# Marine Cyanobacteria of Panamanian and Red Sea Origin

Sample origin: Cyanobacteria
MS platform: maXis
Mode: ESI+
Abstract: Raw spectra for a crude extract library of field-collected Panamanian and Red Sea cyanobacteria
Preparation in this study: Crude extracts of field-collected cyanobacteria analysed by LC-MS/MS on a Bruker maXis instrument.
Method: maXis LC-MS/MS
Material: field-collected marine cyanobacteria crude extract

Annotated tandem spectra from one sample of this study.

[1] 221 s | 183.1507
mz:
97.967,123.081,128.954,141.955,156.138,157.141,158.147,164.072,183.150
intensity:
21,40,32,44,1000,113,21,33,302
C10H19N2O+; most likely C10H18N2O as [M+H]+. No structure assigned.
Assigned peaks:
183.150 = precursor
156.138 = C9H18NO+ (loss of HCN)
123.081 = C8H11O+ (loss of C2H8N2)
Candidates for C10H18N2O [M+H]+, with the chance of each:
2-methyl-2-(oxolan-2-ylmethylamino)butanenitrile, CCC(C)(C#N)NCC1CCCO1: 4%
2-(oxolan-2-ylmethylamino)pentanenitrile, CCCC(C#N)NCC1CCCO1: 3%
CN(CC1CCCO1)C(C)(C)C#N: 3%
not listed: 90%

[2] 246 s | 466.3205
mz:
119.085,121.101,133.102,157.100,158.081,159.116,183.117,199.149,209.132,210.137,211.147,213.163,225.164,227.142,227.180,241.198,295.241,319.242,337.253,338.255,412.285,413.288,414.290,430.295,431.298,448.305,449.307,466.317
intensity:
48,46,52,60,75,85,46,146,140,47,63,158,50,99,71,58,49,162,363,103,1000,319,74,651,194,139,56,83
[M+H]+ of C26H43NO6: glycocholic acid, CC(CCC(=O)NCC(=O)O)C1CCC2C3C(O)CC4CC(O)CCC4(C)C3CC(O)C12C. Class: Steroids and steroid derivatives.
Assigned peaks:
466.317 = precursor
448.305 = C26H42NO5+ (loss of H2O)
430.295 = C26H40NO4+ (loss of 2 H2O)
412.285 = C26H38NO3+ (loss of 3 H2O)
337.253 = C24H33O+
319.242 = C24H31+
227.180 = C17H23+
227.142 = C16H19O+
225.164 = C17H21+
213.163 = C16H21+
211.147 = C16H19+
209.132 = C16H17+
199.149 = C15H19+
183.117 = C14H15+
159.116 = C12H15+
158.081 = C7H12NO3+ from *C(C)CCC(=O)NCC(=O)O
157.100 = C12H13+
133.102 = C10H13+
121.101 = C9H13+
119.085 = C9H11+
Candidates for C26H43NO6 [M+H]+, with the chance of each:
glycocholic acid, CC(CCC(=O)NCC(=O)O)C1CCC2C3C(O)CC4CC(O)CCC4(C)C3CC(O)C12C: 91%
not listed: 9%

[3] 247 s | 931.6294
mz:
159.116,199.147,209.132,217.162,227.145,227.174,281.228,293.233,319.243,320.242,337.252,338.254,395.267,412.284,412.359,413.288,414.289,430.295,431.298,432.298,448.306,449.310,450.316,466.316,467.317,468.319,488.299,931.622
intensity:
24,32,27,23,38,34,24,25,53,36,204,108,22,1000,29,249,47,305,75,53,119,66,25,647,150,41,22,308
The ion is C52H87N2O12+. Class: Steroids and steroid derivatives.
Assigned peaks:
931.622 = precursor
466.316 = C26H44NO6+
448.306 = C26H42NO5+
430.295 = C26H40NO4+
412.284 = C26H38NO3+
338.254 = C16H36NO6+
319.243 = C24H31+

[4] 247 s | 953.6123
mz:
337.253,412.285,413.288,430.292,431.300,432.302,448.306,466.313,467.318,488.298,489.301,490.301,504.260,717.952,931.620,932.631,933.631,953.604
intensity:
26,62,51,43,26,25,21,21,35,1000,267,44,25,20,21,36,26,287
The ion is C52H86N2NaO12+. Class: Steroids and steroid derivatives.

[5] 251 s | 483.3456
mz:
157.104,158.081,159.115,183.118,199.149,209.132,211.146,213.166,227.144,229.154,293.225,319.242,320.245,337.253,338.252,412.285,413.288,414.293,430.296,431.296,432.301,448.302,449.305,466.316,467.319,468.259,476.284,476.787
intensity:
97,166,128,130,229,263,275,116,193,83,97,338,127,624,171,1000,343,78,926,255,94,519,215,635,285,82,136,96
[M+NH4]+ of C26H43NO6: glycocholic acid, CC(CCC(=O)NCC(=O)O)C1CCC2C3C(O)CC4CC(O)CCC4(C)C3CC(O)C12C, or an isomer much like it. Class: Steroids and steroid derivatives.
Assigned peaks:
466.316 = C26H44NO6+ (loss of NH3)
448.302 = C26H42NO5+ (loss of H2O + NH3)
430.296 = C26H40NO4+ (loss of 2 H2O + NH3)
412.285 = C26H38NO3+ (loss of H9NO3)
338.252 = C16H36NO6+
337.253 = C24H33O+
319.242 = C24H31+
293.225 = C17H29N2O2+
229.154 = C11H21N2O3+
227.144 = C16H19O+
213.166 = C16H21+
209.132 = C16H17+
199.149 = C15H19+
183.118 = C14H15+
159.115 = C12H15+
158.081 = C7H12NO3+
Candidates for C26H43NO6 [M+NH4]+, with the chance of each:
glycocholic acid, CC(CCC(=O)NCC(=O)O)C1CCC2C3C(O)CC4CC(O)CCC4(C)C3CC(O)C12C: 45%
CC(CCC(=O)NCC(=O)O)C1CCC2C3(O)CCC4CC(O)CCC4(C)C3CC(O)C12C: 7%
CC(CCC(=O)NCC(=O)O)C1CCC2C3CC(O)C4CC(O)CCC4(C)C3CC(O)C12C: 4%
not listed: 44%

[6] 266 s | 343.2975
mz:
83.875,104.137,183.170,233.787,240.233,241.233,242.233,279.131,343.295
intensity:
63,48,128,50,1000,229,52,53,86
The ion is C19H39N2O3+. Class: Carboxylic acids and derivatives.
Assigned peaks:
343.295 = precursor
240.233 = C15H30NO+

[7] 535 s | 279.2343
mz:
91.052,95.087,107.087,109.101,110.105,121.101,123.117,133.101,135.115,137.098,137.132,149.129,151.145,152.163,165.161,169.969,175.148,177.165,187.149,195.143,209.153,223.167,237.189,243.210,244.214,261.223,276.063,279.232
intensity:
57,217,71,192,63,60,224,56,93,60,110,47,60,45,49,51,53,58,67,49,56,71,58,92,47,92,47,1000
The ion is C18H31O2+.
Assigned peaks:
279.232 = precursor
261.223 = C18H29O+ (loss of H2O)
243.210 = C18H27+ (loss of 2 H2O)
223.167 = C14H23O2+ (loss of C4H8)
209.153 = C13H21O2+ (loss of C5H10)
177.165 = C13H21+
175.148 = C13H19+
137.132 = C10H17+
137.098 = C9H13O+
135.115 = C10H15+
133.101 = C10H13+
123.117 = C9H15+
121.101 = C9H13+
109.101 = C8H13+
107.087 = C8H11+
95.087 = C7H11+
91.052 = C7H7+

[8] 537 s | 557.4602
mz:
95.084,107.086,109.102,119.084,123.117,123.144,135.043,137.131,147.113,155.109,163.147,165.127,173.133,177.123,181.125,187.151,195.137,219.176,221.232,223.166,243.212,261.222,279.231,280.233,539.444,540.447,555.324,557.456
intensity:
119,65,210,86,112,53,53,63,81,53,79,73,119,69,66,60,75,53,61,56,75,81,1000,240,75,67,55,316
The ion is C36H61O4+. Class: Fatty Acyls.
Assigned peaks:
557.456 = precursor
539.444 = C36H59O3+ (loss of H2O)
279.231 = C18H31O2+
261.222 = C18H29O+
243.212 = C18H27+
219.176 = C15H23O+
195.137 = C12H19O2+
173.133 = C13H17+
165.127 = C11H17O+
163.147 = C12H19+
137.131 = C10H17+
135.043 = C8H7O2+
123.117 = C9H15+
119.084 = C9H11+
109.102 = C8H13+
107.086 = C8H11+
95.084 = C7H11+

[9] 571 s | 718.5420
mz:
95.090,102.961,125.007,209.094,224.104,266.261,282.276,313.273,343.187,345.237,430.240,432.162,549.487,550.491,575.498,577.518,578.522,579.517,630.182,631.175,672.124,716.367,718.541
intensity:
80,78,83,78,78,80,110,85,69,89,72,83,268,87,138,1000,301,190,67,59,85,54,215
C39H77NO8P+; most likely C39H76NO8P as [M+H]+. No structure assigned. Class: Glycerophospholipids.
Assigned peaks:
718.541 = precursor
579.517 = C33H72O5P+
577.518 = C37H69O4+
549.487 = C35H65O4+
313.273 = C19H37O3+
282.276 = C18H36NO+
224.104 = C8H19NO4P+

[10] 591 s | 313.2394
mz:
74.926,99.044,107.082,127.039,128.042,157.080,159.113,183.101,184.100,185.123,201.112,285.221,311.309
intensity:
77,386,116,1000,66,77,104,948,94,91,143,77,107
C18H33O4+; most likely C18H32O4 as [M+H]+. No structure assigned.
Assigned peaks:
201.112 = C10H17O4+
183.101 = C10H15O3+
127.039 = C6H7O3+
99.044 = C5H7O2+

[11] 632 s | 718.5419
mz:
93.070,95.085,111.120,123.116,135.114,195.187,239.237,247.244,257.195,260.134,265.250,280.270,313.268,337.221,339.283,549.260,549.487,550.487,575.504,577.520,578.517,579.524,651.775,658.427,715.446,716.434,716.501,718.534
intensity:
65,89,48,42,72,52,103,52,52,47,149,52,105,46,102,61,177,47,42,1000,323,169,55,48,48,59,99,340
C39H77NO8P+; most likely C39H76NO8P as [M+H]+. No structure assigned.
Assigned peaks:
718.534 = precursor
578.517 = C36H68NO4+
577.520 = C37H69O4+
575.504 = C37H67O4+
550.487 = C34H64NO4+
549.487 = C35H65O4+
265.250 = C18H33O+
247.244 = C18H31+
239.237 = C16H31O+
123.116 = C9H15+
95.085 = C7H11+
93.070 = C7H9+

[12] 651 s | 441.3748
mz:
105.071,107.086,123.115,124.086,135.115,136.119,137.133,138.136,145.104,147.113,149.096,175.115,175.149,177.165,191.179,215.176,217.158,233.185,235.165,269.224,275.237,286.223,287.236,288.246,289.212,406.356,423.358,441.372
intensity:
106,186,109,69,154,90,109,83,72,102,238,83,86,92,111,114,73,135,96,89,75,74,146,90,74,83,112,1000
The ion is C30H49O2+.
Assigned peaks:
441.372 = precursor
423.358 = C30H47O+ (loss of H2O)
287.236 = C20H31O+
275.237 = C19H31O+
269.224 = C20H29+
217.158 = C15H21O+
191.179 = C14H23+
177.165 = C13H21+
175.149 = C13H19+
149.096 = C10H13O+
137.133 = C10H17+
123.115 = C9H15+
107.086 = C8H11+
105.071 = C8H9+
Candidates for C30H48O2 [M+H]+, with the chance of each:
11-oxo-alpha-amyrin, CC1CCC2(C)CCC3(C)C(=CC(=O)C4C5(C)CCC(O)C(C)(C)C5CCC43C)C2C1C: 15%
11-oxo-beta-amyrin, CC1(C)CCC2(C)CCC3(C)C(=CC(=O)C4C5(C)CCC(O)C(C)(C)C5CCC43C)C2C1: 3%
not listed: 82%

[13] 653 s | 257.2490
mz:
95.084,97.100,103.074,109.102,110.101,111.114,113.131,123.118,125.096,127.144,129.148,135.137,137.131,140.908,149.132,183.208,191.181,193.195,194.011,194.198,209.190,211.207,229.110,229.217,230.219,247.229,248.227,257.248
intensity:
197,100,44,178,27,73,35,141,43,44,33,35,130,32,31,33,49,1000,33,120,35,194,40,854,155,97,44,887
C16H33O2+; most likely C16H32O2 as [M+H]+. No structure assigned.
Assigned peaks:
257.248 = precursor
229.217 = C14H29O2+ (loss of C2H4)
211.207 = C14H27O+ (loss of C2H6O)
193.195 = C14H25+ (loss of C2H8O2)
191.181 = C14H23+ (loss of C2H10O2)
137.131 = C10H17+
125.096 = C8H13O+
123.118 = C9H15+
109.102 = C8H13+
103.074 = C5H11O2+
97.100 = C7H13+
95.084 = C7H11+

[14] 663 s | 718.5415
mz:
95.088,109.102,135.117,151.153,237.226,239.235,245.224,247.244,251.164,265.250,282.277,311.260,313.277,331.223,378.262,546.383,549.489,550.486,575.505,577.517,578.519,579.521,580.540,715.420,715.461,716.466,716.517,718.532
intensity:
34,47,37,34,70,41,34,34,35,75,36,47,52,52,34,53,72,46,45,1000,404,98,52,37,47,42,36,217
The ion is C39H77NO8P+. Class: Glycerophospholipids.
Assigned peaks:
718.532 = precursor
577.517 = C37H69O4+
575.505 = C37H67O4+
550.486 = C34H64NO4+
549.489 = C35H65O4+
311.260 = C19H35O3+
265.250 = C18H33O+
239.235 = C16H31O+
109.102 = C8H13+

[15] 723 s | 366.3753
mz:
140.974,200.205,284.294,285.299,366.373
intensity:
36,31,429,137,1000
C24H48NO+; most likely C24H47NO as [M+H]+. No structure assigned.
Assigned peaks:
366.373 = precursor
284.294 = C18H38NO+ (loss of C6H10)
Candidates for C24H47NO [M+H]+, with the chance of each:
N-cyclohexyloctadecanamide, CCCCCCCCCCCCCCCCCC(=O)NC1CCCCC1: 11%
not listed: 89%

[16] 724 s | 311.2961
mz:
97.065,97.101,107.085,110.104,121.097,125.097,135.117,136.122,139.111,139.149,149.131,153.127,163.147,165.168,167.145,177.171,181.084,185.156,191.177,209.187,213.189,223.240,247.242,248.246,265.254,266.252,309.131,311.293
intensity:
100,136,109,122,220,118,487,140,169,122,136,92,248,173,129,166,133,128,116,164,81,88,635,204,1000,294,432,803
C20H39O2+; most likely C20H38O2 as [M+H]+. No structure assigned. Class: Fatty Acyls.
Assigned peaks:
311.293 = precursor
265.254 = C18H33O+ (loss of C2H6O)
247.242 = C18H31+ (loss of C2H8O2)
223.240 = C16H31+ (loss of C4H8O2)
163.147 = C12H19+
153.127 = C10H17O+
149.131 = C11H17+
139.149 = C10H19+
139.111 = C9H15O+
135.117 = C10H15+
125.097 = C8H13O+
107.085 = C8H11+
97.101 = C7H13+
97.065 = C6H9O+

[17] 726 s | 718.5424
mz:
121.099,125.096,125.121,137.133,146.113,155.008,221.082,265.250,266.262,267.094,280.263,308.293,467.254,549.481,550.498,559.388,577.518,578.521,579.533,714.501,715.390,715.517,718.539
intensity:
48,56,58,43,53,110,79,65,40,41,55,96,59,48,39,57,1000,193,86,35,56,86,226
The ion is C39H77NO8P+.
Assigned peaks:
718.539 = precursor
577.518 = C37H69O4+
308.293 = C20H38NO+
280.263 = C18H34NO+
265.250 = C18H33O+
221.082 = C12H13O4+
137.133 = C10H17+
125.096 = C8H13O+

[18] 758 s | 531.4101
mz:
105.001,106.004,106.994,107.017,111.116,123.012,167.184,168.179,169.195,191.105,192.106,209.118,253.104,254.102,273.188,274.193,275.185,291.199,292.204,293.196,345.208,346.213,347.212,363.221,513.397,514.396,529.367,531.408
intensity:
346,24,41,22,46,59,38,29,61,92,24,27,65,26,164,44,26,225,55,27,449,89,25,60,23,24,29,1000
[M+H]+ of C30H58O5S: CCCCCCCCCCCCOC(=O)CCSCCC(=O)OCCCCCCC(O)CCCCC, or an isomer much like it. Class: Carboxylic acids and derivatives.
Assigned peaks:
531.408 = precursor
513.397 = C30H57O4S+ (loss of H2O)
363.221 = C18H35O5S+
345.208 = C18H33O4S+
291.199 = C15H31O3S+
209.118 = C12H17O3+
191.105 = C12H15O2+
169.195 = C12H25+
123.012 = C3H7O3S+
111.116 = C8H15+
107.017 = C3H7O2S+
105.001 = C3H5O2S+
Candidates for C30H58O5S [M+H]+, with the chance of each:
Didodecyl 3,3'-sulphinylbispropionate, CCCCCCCCCCCCOC(=O)CC[S+]([O-])CCC(=O)OCCCCCCCCCCCC: 21%
CCCCCCCCCCCCOC(=O)CCSCCC(=O)OCCCCCCC(O)CCCCC: 12%
not listed: 67%
